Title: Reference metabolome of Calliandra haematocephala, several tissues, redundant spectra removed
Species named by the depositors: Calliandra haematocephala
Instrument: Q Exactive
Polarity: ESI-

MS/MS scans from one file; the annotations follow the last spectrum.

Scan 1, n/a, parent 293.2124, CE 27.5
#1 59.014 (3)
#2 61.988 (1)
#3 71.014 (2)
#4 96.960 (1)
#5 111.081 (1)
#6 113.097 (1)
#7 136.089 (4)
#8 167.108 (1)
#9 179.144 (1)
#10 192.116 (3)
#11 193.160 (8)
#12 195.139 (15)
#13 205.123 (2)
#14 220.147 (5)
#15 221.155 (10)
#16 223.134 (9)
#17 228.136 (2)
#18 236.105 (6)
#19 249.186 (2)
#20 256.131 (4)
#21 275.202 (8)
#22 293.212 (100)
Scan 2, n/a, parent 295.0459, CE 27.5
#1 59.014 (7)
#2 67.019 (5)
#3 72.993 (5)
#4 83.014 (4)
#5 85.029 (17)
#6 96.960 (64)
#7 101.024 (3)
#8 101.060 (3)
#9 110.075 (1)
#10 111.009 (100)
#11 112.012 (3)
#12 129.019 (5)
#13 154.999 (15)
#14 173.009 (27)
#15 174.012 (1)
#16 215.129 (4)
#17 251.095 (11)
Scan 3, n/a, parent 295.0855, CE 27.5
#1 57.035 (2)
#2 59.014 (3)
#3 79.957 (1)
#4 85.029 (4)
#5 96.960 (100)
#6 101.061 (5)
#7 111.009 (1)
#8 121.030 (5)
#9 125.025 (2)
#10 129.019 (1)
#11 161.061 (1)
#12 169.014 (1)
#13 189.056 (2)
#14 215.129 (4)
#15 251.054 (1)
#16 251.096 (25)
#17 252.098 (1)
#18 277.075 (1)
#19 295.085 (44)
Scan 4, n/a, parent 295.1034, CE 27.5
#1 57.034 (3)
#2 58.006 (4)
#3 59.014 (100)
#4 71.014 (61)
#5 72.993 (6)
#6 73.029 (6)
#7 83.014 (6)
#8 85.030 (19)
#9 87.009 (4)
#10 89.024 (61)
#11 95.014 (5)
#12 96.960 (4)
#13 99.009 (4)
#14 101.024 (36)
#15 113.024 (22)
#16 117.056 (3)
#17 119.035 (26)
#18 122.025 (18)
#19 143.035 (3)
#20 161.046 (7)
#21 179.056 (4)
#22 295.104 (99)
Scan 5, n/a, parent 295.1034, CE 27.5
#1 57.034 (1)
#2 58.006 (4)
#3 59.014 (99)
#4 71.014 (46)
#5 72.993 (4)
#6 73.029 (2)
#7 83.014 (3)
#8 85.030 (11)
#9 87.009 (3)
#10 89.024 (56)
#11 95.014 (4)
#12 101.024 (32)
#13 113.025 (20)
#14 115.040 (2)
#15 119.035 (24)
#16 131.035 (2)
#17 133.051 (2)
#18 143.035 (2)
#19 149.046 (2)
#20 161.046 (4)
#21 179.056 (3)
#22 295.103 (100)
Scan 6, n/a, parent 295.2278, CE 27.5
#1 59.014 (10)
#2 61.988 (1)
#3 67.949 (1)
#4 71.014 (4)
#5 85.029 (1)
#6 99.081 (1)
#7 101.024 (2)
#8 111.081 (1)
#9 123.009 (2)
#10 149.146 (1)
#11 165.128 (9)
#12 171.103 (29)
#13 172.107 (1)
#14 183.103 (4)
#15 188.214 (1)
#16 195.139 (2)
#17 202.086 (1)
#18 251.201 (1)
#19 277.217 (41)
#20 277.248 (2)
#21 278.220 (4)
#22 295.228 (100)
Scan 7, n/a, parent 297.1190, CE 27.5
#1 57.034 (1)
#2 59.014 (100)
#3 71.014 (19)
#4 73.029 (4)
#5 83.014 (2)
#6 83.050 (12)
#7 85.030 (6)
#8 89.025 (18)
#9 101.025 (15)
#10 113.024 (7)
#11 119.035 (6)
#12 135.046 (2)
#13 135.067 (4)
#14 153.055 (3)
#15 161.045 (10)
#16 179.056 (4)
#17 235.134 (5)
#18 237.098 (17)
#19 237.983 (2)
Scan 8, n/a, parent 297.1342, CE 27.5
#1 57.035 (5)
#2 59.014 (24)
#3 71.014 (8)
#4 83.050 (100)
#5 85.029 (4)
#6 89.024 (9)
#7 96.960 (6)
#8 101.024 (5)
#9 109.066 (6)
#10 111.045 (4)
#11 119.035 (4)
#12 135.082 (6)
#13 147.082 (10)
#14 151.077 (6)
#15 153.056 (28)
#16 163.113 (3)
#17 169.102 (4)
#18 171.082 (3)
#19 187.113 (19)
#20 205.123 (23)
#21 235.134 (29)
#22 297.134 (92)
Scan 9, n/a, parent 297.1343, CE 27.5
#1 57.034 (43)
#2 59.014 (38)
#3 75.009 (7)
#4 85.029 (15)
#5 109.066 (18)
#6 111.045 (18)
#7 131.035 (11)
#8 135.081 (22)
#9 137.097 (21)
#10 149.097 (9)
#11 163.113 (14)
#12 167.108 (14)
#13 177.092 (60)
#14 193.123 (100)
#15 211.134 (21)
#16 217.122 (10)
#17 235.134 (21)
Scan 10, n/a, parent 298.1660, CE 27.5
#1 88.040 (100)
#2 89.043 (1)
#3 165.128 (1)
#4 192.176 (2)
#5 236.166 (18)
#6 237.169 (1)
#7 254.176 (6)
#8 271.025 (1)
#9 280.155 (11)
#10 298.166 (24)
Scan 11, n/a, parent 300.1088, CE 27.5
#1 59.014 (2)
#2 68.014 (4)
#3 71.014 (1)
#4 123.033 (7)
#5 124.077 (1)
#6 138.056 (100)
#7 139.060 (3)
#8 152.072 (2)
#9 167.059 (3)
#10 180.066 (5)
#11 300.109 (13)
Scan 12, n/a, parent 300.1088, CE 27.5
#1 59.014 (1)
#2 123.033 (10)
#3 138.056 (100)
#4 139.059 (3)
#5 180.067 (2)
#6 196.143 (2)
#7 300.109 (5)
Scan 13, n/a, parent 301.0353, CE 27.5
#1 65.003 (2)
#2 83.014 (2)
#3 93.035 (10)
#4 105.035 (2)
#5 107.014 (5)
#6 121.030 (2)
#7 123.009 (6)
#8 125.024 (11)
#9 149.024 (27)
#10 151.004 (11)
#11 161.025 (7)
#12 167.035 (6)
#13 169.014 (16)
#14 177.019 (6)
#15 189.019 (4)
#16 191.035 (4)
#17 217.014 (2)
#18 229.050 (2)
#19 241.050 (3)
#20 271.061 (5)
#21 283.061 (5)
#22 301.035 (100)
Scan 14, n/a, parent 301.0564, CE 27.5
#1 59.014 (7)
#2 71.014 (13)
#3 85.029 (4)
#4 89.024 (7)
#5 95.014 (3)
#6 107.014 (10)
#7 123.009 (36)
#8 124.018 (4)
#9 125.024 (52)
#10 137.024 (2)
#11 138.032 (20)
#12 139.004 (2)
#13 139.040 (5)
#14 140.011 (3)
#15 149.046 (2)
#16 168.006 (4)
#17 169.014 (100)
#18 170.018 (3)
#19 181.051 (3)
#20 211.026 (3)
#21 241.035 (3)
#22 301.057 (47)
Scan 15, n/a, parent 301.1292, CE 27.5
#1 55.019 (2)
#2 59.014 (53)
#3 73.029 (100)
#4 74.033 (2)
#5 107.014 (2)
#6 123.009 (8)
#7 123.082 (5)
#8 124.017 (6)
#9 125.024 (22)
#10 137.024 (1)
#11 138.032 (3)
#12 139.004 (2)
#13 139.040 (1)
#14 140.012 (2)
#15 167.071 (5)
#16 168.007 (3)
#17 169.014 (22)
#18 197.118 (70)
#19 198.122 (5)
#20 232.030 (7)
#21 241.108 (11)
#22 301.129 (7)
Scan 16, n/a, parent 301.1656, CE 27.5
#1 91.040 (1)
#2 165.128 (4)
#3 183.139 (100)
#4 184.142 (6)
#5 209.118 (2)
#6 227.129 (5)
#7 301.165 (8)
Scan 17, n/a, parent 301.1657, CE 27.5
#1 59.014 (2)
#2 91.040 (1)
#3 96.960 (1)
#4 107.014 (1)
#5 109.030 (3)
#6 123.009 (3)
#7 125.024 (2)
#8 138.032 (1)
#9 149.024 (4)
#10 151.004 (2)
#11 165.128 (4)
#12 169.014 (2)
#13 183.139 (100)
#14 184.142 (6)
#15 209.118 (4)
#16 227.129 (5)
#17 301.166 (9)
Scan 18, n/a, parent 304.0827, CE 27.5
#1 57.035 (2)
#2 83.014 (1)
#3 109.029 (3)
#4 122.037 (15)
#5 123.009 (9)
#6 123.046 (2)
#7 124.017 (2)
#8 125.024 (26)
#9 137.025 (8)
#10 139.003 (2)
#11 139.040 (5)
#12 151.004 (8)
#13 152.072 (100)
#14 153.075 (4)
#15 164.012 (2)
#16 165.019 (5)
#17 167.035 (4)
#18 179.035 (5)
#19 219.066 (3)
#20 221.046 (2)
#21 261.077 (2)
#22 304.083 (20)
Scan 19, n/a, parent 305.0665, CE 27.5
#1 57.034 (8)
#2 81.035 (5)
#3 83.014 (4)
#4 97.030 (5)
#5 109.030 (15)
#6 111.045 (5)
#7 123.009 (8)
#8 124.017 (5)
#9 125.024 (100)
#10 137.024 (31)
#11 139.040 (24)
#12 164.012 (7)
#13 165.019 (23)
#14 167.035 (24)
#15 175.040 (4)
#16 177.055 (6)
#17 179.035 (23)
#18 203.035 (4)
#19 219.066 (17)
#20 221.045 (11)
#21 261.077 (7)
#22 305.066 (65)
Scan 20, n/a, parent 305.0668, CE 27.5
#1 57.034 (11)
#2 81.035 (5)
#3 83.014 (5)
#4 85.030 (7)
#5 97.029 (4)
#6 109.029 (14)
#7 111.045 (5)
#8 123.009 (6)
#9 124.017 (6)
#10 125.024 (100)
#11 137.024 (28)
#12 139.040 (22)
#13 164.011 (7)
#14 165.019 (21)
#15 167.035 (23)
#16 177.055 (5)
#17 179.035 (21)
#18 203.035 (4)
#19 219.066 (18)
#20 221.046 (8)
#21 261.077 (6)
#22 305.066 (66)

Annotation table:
1 (293.2124): The ion is C18H29O3-.
Peaks:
59.014 C2H3O2-
71.014 C3H3O2-
111.081 C7H11O-
113.097 C7H13O-
136.089 C9H12O-•
167.108 C10H15O2-
179.144 C12H19O-
192.116 C12H16O2-•
193.160 C13H21O-
195.139 C12H19O2- (C6H10O lost)
205.123 C13H17O2- (C5H12O lost)
220.147 C14H20O2-•
221.155 C14H21O2- (C4H8O lost)
223.134 C13H19O3- (C5H10 lost)
249.186 C16H25O2- (C2H4O lost)
275.202 C18H27O2- (H2O lost)
293.212 precursor
2 (295.0459): Ion C13H11O8-, likely [M-H]- of C13H12O8; structure open. Class: Carboxylic acids and derivatives.
Candidates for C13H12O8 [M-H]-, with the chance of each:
1-benzoyloxypropane-1,2,3-tricarboxylic acid, O=C(O)CC(C(=O)O)C(OC(=O)c1ccccc1)C(=O)O: 0.15
2-benzoyloxypropane-1,2,3-tricarboxylic acid, O=C(O)CC(CC(=O)O)(OC(=O)c1ccccc1)C(=O)O: 0.08
2-(2-benzoyloxy-2-oxoethyl)-2-hydroxybutanedioic acid, O=C(O)CC(O)(CC(=O)OC(=O)c1ccccc1)C(=O)O: 0.04
none of these: 0.73
Peaks:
59.014 C2H3O2-
67.019 C4H3O-
72.993 C2HO3-
85.029 C4H5O2-
111.009 C5H3O3-
129.019 C5H5O4-
173.009 C6H5O6-
3 (295.0855): Ion C11H19O7S-, likely [M-H]- of C11H20O7S; structure open.
Peaks:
85.029 C4H5O2-
96.960 HO4S-
101.061 C5H9O2-
121.030 C7H5O2-
215.129 C11H19O4- (SO3 lost)
251.096 C10H19O5S- (CO2 lost)
295.085 precursor
4 (295.1034): Ion C11H19O9-, likely [M-H]- of C11H20O9; structure open.
Peaks:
59.014 C2H3O2-
71.014 C3H3O2-
72.993 C2HO3-
73.029 C3H5O2-
83.014 C4H3O2-
85.030 C4H5O2-
87.009 C3H3O3-
89.024 C3H5O3-
95.014 C5H3O2-
99.009 C4H3O3-
101.024 C4H5O3-
113.024 C5H5O3-
119.035 C4H7O4-
161.046 C6H9O5-
179.056 C6H11O6-
295.104 precursor
5 (295.1034): Ion C11H19O9-, likely [M-H]- of C11H20O9; structure open.
Peaks:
59.014 C2H3O2-
71.014 C3H3O2-
85.030 C4H5O2-
89.024 C3H5O3-
95.014 C5H3O2-
101.024 C4H5O3-
113.025 C5H5O3-
119.035 C4H7O4-
161.046 C6H9O5-
295.103 precursor
6 (295.2278): [M-H]- of C18H32O3. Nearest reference: FA 18:2;O; the fit is partial.
Peaks:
59.014 C2H3O2-
171.103 C9H15O3-
277.217 C18H29O2- (H2O lost)
295.228 precursor
7 (297.1190): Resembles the [M+HCOO]- spectrum of 2-Hydroxypropyl beta-D-glucopyranoside (CC(O)COC1OC(CO)C(O)C(O)C1O, m/z 283.1035); the precursor differs by +CH2. Likely C10H20O7, observed as [M+HCOO]-. Suggests one more CH2 (methylated form or homolog). Treat the relationship as a lead only.
Peaks:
57.034 C3H5O-
59.014 C2H3O2-
71.014 C3H3O2-
73.029 C3H5O2-
83.014 C4H3O2-
85.030 C4H5O2-
89.025 C3H5O3-
101.025 C4H5O3-
113.024 C5H5O3-
161.045 C6H9O5-
237.098 C9H17O7- (C2H4O2 lost)
8 (297.1342): Ion C15H21O6-, likely [M-H]- of C15H22O6; structure open.
Peaks:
57.035 C3H5O-
59.014 C2H3O2-
71.014 C3H3O2-
83.050 C5H7O-
89.024 C3H5O3-
101.024 C4H5O3-
109.066 C7H9O-
135.082 C9H11O-
147.082 C10H11O-
151.077 C9H11O2-
153.056 C8H9O3-
169.102 C13H13-
187.113 C13H15O-
205.123 C13H17O2- (C2H4O4 lost)
235.134 C14H19O3- (CH2O3 lost)
297.134 precursor
9 (297.1343): Ion C15H21O6-, likely [M-H]- of C15H22O6; structure open.
Peaks:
57.034 C3H5O-
59.014 C2H3O2-
75.009 C2H3O3-
85.029 C4H5O2-
109.066 C7H9O-
111.045 C6H7O2-
131.035 C5H7O4-
135.081 C9H11O-
137.097 C9H13O-
149.097 C10H13O-
163.113 C11H15O-
167.108 C10H15O2-
177.092 C11H13O2-
193.123 C12H17O2-
211.134 C12H19O3- (C3H2O3 lost)
235.134 C14H19O3- (CH2O3 lost)
10 (298.1660): Ion C15H24NO5-, likely [M-H]- of C15H25NO5; structure open. Class: Carboxylic acids and derivatives.
Candidates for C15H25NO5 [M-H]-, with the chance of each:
CC(NC(=O)CCCCCCCC1CCC(=O)O1)C(=O)O (in silico): 0.13
none of these: 0.87
Peaks:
88.040 C3H6NO2-
236.166 C14H22NO2- (CH2O3 lost)
254.176 C14H24NO3- (CO2 lost)
280.155 C15H22NO4- (H2O lost)
298.166 precursor
11 (300.1088): The ion is C13H18NO7-.
Peaks:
138.056 C7H8NO2-
180.066 C9H10NO3-
300.109 precursor
12 (300.1088): Ion C13H18NO7-, likely [M-H]- of C13H19NO7; structure open.
Candidates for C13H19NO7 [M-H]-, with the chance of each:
CCC1=C(C)C(=O)N(C2OC(CO)C(O)C(O)C2O)C1=O: 0.33
none of these: 0.67
Peaks:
123.033 C6H5NO2-•
138.056 C7H8NO2-
300.109 precursor
13 (301.0353): The ion is C15H9O7-.
Peaks:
65.003 C4HO-
83.014 C4H3O2-
105.035 C7H5O-
121.030 C7H5O2-
149.024 C8H5O3-
161.025 C9H5O3-
169.014 C7H5O5-
177.019 C9H5O4-
229.050 C13H9O4- (C2O3 lost)
301.035 precursor
14 (301.0564): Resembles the [M-H]- spectrum of Ginnalin C (O=C(OC1COC(CO)C(O)C1O)c1cc(O)c(O)c(O)c1, m/z 315.0722); the precursor differs by -CH2. Ion C12H13O9-, neutral C12H14O9. Treat the relationship as a lead only.
Peaks:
59.014 C2H3O2-
71.014 C3H3O2-
85.029 C4H5O2-
89.024 C3H5O3-
95.014 C5H3O2-
125.024 C6H5O3-
137.024 C7H5O3-
149.046 C5H9O5-
169.014 C7H5O5-
181.051 C9H9O4-
301.057 precursor
15 (301.1292): The ion is C14H21O7-.
Peaks:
59.014 C2H3O2-
73.029 C3H5O2-
123.082 C8H11O-
125.024 C6H5O3-
167.071 C9H11O3-
169.014 C7H5O5-
197.118 C11H17O3-
241.108 C12H17O5- (C2H4O2 lost)
301.129 precursor
16 (301.1656): Ion C15H25O6-, likely [M-H]- of C15H26O6; structure open.
Peaks:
183.139 C11H19O2-
227.129 C12H19O4- (C3H6O2 lost)
301.165 precursor
17 (301.1657): Ion C15H25O6-, likely [M-H]- of C15H26O6; structure open.
Peaks:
183.139 C11H19O2-
227.129 C12H19O4- (C3H6O2 lost)
301.166 precursor
18 (304.0827): Ion C15H14NO6-, likely [M-H]- of C15H15NO6; structure open.
Candidates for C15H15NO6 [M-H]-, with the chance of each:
[5-(2-aminoethyl)-2-hydroxyphenyl] 3,4,5-trihydroxybenzoate, NCCc1ccc(O)c(OC(=O)c2cc(O)c(O)c(O)c2)c1: 0.21
N-[2-(3,4-dihydroxyphenyl)ethyl]-3,4,5-trihydroxybenzamide, O=C(NCCc1ccc(O)c(O)c1)c1cc(O)c(O)c(O)c1: 0.18
NCCc1ccc(OC(=O)c2cc(O)c(O)c(O)c2)c(O)c1 (in silico): 0.04
none of these: 0.57
Peaks:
122.037 C7H6O2-•
125.024 C6H5O3-
137.025 C7H5O3-
139.040 C7H7O3-
152.072 C8H10NO2-
165.019 C8H5O4-
167.035 C8H7O4-
179.035 C9H7O4-
304.083 precursor
19 (305.0665): Epigallocatechin, C15H14O7, [M-H]-, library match (level 2). SMILES Oc1cc(O)c2c(c1)OC(c1cc(O)c(O)c(O)c1)C(O)C2. Compound class: Phenylpropanoids and polyketides > Flavonoids.
Peaks:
57.034 C3H5O-
81.035 C5H5O-
83.014 C4H3O2-
97.030 C5H5O2-
109.030 C6H5O2-
111.045 C6H7O2-
125.024 C6H5O3-
137.024 C7H5O3-
139.040 C7H7O3-
165.019 C8H5O4-
167.035 C8H7O4-
175.040 C10H7O3-
177.055 C10H9O3-
179.035 C9H7O4-
203.035 C11H7O4-
219.066 C12H11O4- (C3H2O3 lost)
221.045 C11H9O5- (C4H4O2 lost)
261.077 C14H13O5- (CO2 lost)
305.066 precursor
20 (305.0668): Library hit: Epigallocatechin; C15H14O7; [M-H]-; Oc1cc(O)c2c(c1)OC(c1cc(O)c(O)c(O)c1)C(O)C2. Class: Phenylpropanoids and polyketides > Flavonoids.
Peaks:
57.034 C3H5O-
81.035 C5H5O-
83.014 C4H3O2-
97.029 C5H5O2-
109.029 C6H5O2-
111.045 C6H7O2-
125.024 C6H5O3-
137.024 C7H5O3-
139.040 C7H7O3-
165.019 C8H5O4-
167.035 C8H7O4-
177.055 C10H9O3-
179.035 C9H7O4-
203.035 C11H7O4-
219.066 C12H11O4- (C3H2O3 lost)
221.046 C11H9O5- (C4H4O2 lost)
261.077 C14H13O5- (CO2 lost)
305.066 precursor
